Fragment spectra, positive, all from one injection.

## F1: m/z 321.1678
(321.1678;100) C18H25O5+ precursor
(303.1575;65) C18H23O4+
(303.1215;32)
(285.1471;39) C18H21O3+
(275.1634;26)
(275.1298;31)
(257.1523;38) C17H21O2+
(257.1164;28) C16H17O3+
(243.1365;22) C16H19O2+
(229.1206;29) C15H17O2+
(215.1411;24) C15H19O+
(215.1055;31) C14H15O2+
(187.1108;27) C13H15O+
(173.0950;24) C12H13O+
(167.1056;40) C10H15O2+
(159.0796;24) C11H11O+
(151.0745;51) C9H11O2+
(145.1003;24) C11H13+
(121.1005;25) C9H13+
(119.0848;25) C9H11+
(117.1015;26)
(109.0642;23) C7H9O+
The ion is C18H25O5+. Estimated probability 1.00. Retention time: 333 s.

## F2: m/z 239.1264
(239.1253;73) C13H19O4+ precursor
(221.1160;91) C13H17O3+
(203.1053;35) C13H15O2+
(193.1211;100) C12H17O2+
(179.1055;72) C11H15O2+
(179.0693;27)
(175.1107;52) C12H15O+
(165.0900;41) C10H13O2+
(161.0951;54) C11H13O+
(151.1108;59) C10H15O+
(151.0746;38) C9H11O2+
(137.0952;26) C9H13O+
(137.0590;29)
(133.1003;49) C10H13+
(123.0797;26) C8H11O+
(119.0848;32) C9H11+
(109.1006;34)
(109.0641;33) C7H9O+
(107.0849;32) C8H11+
(95.0486;26) C6H7O+
(93.0693;32) C7H9+
(85.0644;54)
Level 3: related to the [M+H-H2O]+ ion of artemisinin, CC1CCC2C(C)C(=O)OC3OC4(C)CCC1C32OO4, with -C2H2 (-26.0157 Da). Ion formula C13H19O4+. Treat the relationship as a lead only. Retention time: 332 s.

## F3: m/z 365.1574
(365.1562;100) C19H25O7+ precursor
(356.2123;47)
(347.1473;62) C19H23O6+
(335.2079;40)
(329.1362;40) C19H21O5+
(326.2020;62)
(319.1525;46) C18H23O5+
(317.1970;31)
(301.1417;56) C18H21O4+
(283.1315;30) C18H19O3+
(273.1470;31) C17H21O3+
(259.1307;35) C16H19O3+
(149.0953;31) C10H13O+
(145.1003;30) C11H13+
(135.0795;97) C9H11O+
(119.0849;36) C9H11+
(109.1006;30) C8H13+
(109.0641;39) C7H9O+
(107.0848;40) C8H11+
(95.0485;32) C6H7O+
(93.0693;34) C7H9+
(81.0696;34) C6H9+
C19H25O7+; most likely C19H24O7 as [M+H]+. No structure assigned. Estimated probability 0.91. Retention time: 336 s.

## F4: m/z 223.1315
(223.1313;100) C13H19O3+ precursor
(205.1210;51) C13H17O2+
(205.0483;15)
(177.1261;21) C12H17O+
(177.0900;15) C11H13O2+
(167.0692;28) C9H11O3+
(165.0901;15) C10H13O2+
(164.1060;17)
(163.1107;53) C11H15O+
(163.0744;16) C10H11O2+
(159.1159;19) C12H15+
(149.0953;13) C10H13O+
(149.0589;16) C9H9O2+
(145.1003;21) C11H13+
(135.1159;13) C10H15+
(135.0796;18) C9H11O+
(125.0590;13) C7H9O2+
(121.1004;19) C9H13+
(121.0640;13) C8H9O+
(119.0848;15) C9H11+
(107.0848;22) C8H11+
(93.0693;12) C7H9+
The ion is C13H19O3+. Estimated probability 1.00. Retention time: 325 s.

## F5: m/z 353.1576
(353.1560;100) C18H25O7+ precursor
(335.1830;28)
(335.1470;81) C18H23O6+
(317.1363;76) C18H21O5+
(307.1524;38) C17H23O5+
(289.1418;73) C17H21O4+
(275.1262;40) C16H19O4+
(271.1313;45) C17H19O3+
(247.1315;34) C15H19O3+
(243.1364;42) C16H19O2+
(229.1209;43) C15H17O2+
(215.1056;36) C14H15O2+
(189.0900;29) C12H13O2+
(187.1105;32) C13H15O+
(173.0950;29) C12H13O+
(161.0952;31) C11H13O+
(159.1158;31) C12H15+
(159.0796;29) C11H11O+
(135.0795;33) C9H11O+
(119.0847;29) C9H11+
(109.0641;38) C7H9O+
(95.0486;29) C6H7O+
C18H25O7+; most likely C18H24O7 as [M+H]+. No structure assigned. Estimated probability 0.96. Retention time: 327 s.

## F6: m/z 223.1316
(223.1311;100) C13H19O3+ precursor
(205.1210;48) C13H17O2+
(181.1211;20) C11H17O2+
(177.1262;23) C12H17O+
(177.0899;20) C11H13O2+
(167.0693;22) C9H11O3+
(163.1107;49) C11H15O+
(163.0743;25) C10H11O2+
(159.1159;23) C12H15+
(149.0952;21) C10H13O+
(149.0589;14) C9H9O2+
(145.1003;21) C11H13+
(139.1108;15) C9H15O+
(135.1159;17) C10H15+
(135.0795;22) C9H11O+
(125.0590;16) C7H9O2+
(121.1004;25) C9H13+
(121.0640;14) C8H9O+
(119.0848;16) C9H11+
(109.0641;15) C7H9O+
(107.0849;36) C8H11+
(85.0280;20) C4H5O2+
The ion is C13H19O3+. Estimated probability 1.00. Retention time: 331 s.

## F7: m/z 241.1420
(241.1412;29) C13H21O4+ precursor
(223.1315;77) C13H19O3+
(205.1211;42) C13H17O2+
(195.1367;21) C12H19O2+
(195.0999;25) C11H15O3+
(181.1209;39) C11H17O2+
(181.0848;65) C10H13O3+
(177.1263;29) C12H17O+
(165.0900;22) C10H13O2+
(163.1108;39) C11H15O+
(163.0744;23) C10H11O2+
(139.0745;23) C8H11O2+
(135.1159;25) C10H15+
(135.0796;24) C9H11O+
(125.0953;27) C8H13O+
(123.0796;23) C8H11O+
(121.1004;29) C9H13+
(121.0640;21) C8H9O+
(109.1005;100) C8H13+
(107.0849;39) C8H11+
(97.0642;19) C6H9O+
(85.0280;49) C4H5O2+
C13H21O4+; most likely C13H20O4 as [M+H]+. No structure assigned. Estimated probability 0.93. Retention time: 331 s.

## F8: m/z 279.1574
(279.1575;100) C16H23O4+ precursor
(261.1472;16) C16H21O3+
(261.1110;11)
(243.1364;10) C16H19O2+
(233.1519;11) C15H21O2+
(223.0949;13) C12H15O4+
(219.1360;10) C14H19O2+
(219.1000;13) C13H15O3+
(205.0842;10) C12H13O3+
(201.1260;10) C14H17O+
(201.0895;10) C13H13O2+
(195.1002;10) C11H15O3+
(193.1210;18) C12H17O2+
(187.0741;19)
(177.0898;11) C11H13O2+
(175.1106;21) C12H15O+
(163.0742;11) C10H11O2+
(159.1158;10) C12H15+
(145.0850;71) C7H13O3+
(137.0588;38) C8H9O2+
(99.0434;10) C5H7O2+
(87.0436;15) C4H7O2+
The ion is C16H23O4+. Estimated probability 1.00. Retention time: 336 s.

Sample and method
Source given for the study: environmental samples
Mass spectrometer: Q Exactive
Preparation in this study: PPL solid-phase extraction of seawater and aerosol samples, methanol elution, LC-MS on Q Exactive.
Time: bloom 3
Material: seawater dissolved organic matter
Extract: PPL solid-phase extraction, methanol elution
Title: IIN - MART2018 Sea Spray Aerosol
Tags: Aerosol, DOM, Sea Spray Aerosol, Non-targted metabolomics
